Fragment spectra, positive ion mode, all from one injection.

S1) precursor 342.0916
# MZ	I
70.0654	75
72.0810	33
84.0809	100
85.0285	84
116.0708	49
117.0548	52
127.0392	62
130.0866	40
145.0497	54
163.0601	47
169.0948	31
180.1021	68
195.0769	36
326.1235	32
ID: Ion C11H17N3NaO8+, likely [M+Na]+ of C11H17N3O8; structure open. Another ion of the same compound would help confirm this. Estimated probability 0.91. Retention time: 0.3 min.

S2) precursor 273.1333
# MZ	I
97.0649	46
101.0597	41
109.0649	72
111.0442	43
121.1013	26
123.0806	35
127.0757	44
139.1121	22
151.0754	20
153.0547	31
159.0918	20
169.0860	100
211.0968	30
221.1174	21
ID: Formula only (level 4): ion C13H21O6+; adduct uncertain. Retention time: 2.4 min.

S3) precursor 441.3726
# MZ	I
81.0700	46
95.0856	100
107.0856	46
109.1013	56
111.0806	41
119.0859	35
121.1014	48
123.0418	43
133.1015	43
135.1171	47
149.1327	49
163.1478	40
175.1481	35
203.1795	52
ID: The ion is C30H49O2+. Class: Prenol lipids. Estimated probability 1.00. Retention time: 4.3 min.

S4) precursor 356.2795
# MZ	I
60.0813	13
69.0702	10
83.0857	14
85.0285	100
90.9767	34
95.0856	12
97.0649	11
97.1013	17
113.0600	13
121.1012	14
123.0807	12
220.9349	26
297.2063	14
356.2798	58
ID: [M+H]+ of CAR 13:1, C20H37NO4 (rule-based lipid annotation). Retention time: 4.4 min.

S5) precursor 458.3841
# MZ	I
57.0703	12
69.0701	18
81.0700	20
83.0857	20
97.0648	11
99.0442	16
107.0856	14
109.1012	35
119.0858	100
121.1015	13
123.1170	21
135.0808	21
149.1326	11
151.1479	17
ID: Tentative composition C26H52NO5+. Another ion of the same compound would help confirm this. Estimated probability 0.86. Retention time: 6.0 min.

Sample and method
Organism: Mus musculus
MS platform: Q Exactive
Material: feces
Treatment: mono-colonized with Acinetobacter lwoffii
Study: Mono-Colonized GF Reporter Mice
